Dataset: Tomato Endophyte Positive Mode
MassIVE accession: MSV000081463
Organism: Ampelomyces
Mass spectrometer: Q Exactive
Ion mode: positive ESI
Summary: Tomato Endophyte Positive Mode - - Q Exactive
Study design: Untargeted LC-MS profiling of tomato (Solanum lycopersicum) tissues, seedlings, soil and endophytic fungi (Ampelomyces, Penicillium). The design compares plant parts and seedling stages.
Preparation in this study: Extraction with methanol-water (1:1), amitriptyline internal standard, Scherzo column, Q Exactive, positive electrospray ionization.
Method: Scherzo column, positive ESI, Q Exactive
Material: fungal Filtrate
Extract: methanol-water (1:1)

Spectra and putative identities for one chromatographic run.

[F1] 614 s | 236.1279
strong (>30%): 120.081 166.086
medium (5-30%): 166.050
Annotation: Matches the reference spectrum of Phe-C4:0. Formula C13H17NO3, ion [M+H]+, structure c1ccc(CC(NC(=O)CCC)C(=O)O)cc1.
Annotated peaks: 120.081: C8H10N+ phenylalanine immonium; 166.086: C9H12NO2+ from *NC(Cc1ccccc1)C(=O)O

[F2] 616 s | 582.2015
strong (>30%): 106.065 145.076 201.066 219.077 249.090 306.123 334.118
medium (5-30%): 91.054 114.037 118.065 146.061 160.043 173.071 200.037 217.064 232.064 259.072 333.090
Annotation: Ion C28H32N5O7S+, likely [M+H]+ of C28H31N5O7S; structure open. Likely class: Carboxylic acids and derivatives. (p = 0.98).
Annotated peaks: 91.054: C7H7+; 106.065: C7H8N+; 114.037: C5H8NS+; 118.065: C8H8N+; 145.076: C9H9N2+; 146.061: C9H8NO+; 160.043: C6H10NO2S+; 173.071: C10H9N2O+; 200.037: C8H10NO3S+; 217.064: C8H13N2O3S+; 219.077: C11H11N2O3+; 232.064: C9H14NO4S+; 333.090: C16H17N2O4S+

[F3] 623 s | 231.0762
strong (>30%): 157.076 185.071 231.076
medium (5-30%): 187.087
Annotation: Ion C12H11N2O3+, likely [M+H]+ of C12H10N2O3; structure open. (p = 0.84).
Possible structures for C12H10N2O3 [M+H]+ (probability): O=C1NC(C(=O)O)Cc2c[nH]c3cccc1c23 9%; O=C1NC(C(=O)O)Cc2c1[nH]c1ccccc21 9%; none of these 82%
Annotated peaks: 157.076: C10H9N2+; 185.071: C11H9N2O+; 187.087: C11H11N2O+; 231.076: precursor

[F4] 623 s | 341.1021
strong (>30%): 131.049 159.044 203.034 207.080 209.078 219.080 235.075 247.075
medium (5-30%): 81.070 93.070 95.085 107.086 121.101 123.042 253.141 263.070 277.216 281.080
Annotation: Ion C19H17O6+, likely [M+H]+ of C19H16O6; structure open. (p = 0.92).
Possible structures for C19H16O6 [M+H]+ (probability): COC(=O)C1(Cc2ccccc2)OC(=O)C(O)=C1c1ccc(O)cc1 (in silico) 20%; none of these 80%
Annotated peaks: 81.070: C6H9+; 93.070: C7H9+; 95.085: C7H11+; 107.086: C8H11+; 131.049: C9H7O+; 159.044: C10H7O2+; 203.034: C11H7O4+; 207.080: C15H11O+; 219.080: C16H11O+; 235.075: C16H11O2+; 247.075: C17H11O2+; 263.070: C17H11O3+; 281.080: C17H13O4+

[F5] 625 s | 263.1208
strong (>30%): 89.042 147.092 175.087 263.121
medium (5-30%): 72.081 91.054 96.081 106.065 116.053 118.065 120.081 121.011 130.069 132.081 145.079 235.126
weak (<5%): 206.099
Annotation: Best ion formula, uncertain: C14H19N2OS+. (p = 0.77).
Annotated peaks: 72.081: C4H10N+; 89.042: C4H9S+; 91.054: C7H7+; 96.081: C6H10N+; 106.065: C7H8N+; 116.053: C5H10NS+; 118.065: C8H8N+; 120.081: C8H10N+; 121.011: C7H5S+; 130.069: C6H12NS+; 132.081: C9H10N+; 145.079: C6H13N2S+; 147.092: C9H11N2+; 175.087: C10H11N2O+; 206.099: C12H16NS+; 235.126: C13H19N2S+; 263.121: precursor

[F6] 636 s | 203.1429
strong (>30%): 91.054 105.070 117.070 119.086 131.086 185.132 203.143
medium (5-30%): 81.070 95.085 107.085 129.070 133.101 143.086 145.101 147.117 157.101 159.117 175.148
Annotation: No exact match. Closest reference: 8a-methyl-3,5-dimethylidene-dodecahydronaphtho[2,3-b]furan-2-one, C=C1C(=O)OC2CC3(C)CCCC(=C)C3CC12 ([M+H-H2O]+ 215.1430), shifted by -12.0000 (-C). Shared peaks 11, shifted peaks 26. That gives C14H19O+. Treat the relationship as a lead only.
Annotated peaks: 81.070: C6H9+; 91.054: C7H7+; 95.085: C7H11+; 105.070: C8H9+; 107.085: C8H11+; 117.070: C9H9+; 119.086: C9H11+; 129.070: C10H9+; 131.086: C10H11+; 133.101: C10H13+; 143.086: C11H11+; 145.101: C11H13+; 147.117: C11H15+; 157.101: C12H13+; 159.117: C12H15+; 175.148: C13H19+; 185.132: C14H17+; 203.143: precursor

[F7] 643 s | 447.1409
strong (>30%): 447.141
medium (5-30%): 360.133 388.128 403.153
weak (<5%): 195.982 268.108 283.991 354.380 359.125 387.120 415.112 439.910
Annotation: Ion C24H24NaO7+, likely [M+Na]+ of C24H24O7; structure open. (p = 0.99).
Possible structures for C24H24O7 [M+Na]+ (probability): Butyrolactone I, COC(=O)C1(Cc2ccc(O)c(CC=C(C)C)c2)OC(=O)C(O)=C1c1ccc(O)cc1 12%; none of these 88%
Annotated peaks: 359.125: C21H20NaO4+; 360.133: C21H21NaO4+•; 387.120: C22H20NaO5+; 388.128: C22H21NaO5+•; 447.141: precursor

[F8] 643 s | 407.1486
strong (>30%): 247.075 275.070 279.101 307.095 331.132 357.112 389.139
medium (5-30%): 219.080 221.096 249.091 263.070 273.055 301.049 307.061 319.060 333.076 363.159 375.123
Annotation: Ion C24H23O6+, likely [M+H]+ of C24H22O6; structure open. (p = 0.83).
Possible structures for C24H24O7 [M+H-H2O]+ (probability): Butyrolactone I, COC(=O)C1(Cc2ccc(O)c(CC=C(C)C)c2)OC(=O)C(O)=C1c1ccc(O)cc1 12%; none of these 88%
Annotated peaks: 219.080: C16H11O+; 221.096: C16H13O+; 247.075: C17H11O2+; 249.091: C17H13O2+; 263.070: C17H11O3+; 275.070: C18H11O3+; 279.101: C18H15O3+; 307.061: C18H11O5+; 307.095: C19H15O4+; 319.060: C19H11O5+; 331.132: C22H19O3+; 333.076: C20H13O5+; 357.112: C23H17O4+; 363.159: C23H23O4+; 375.123: C23H19O5+; 389.139: C24H21O5+
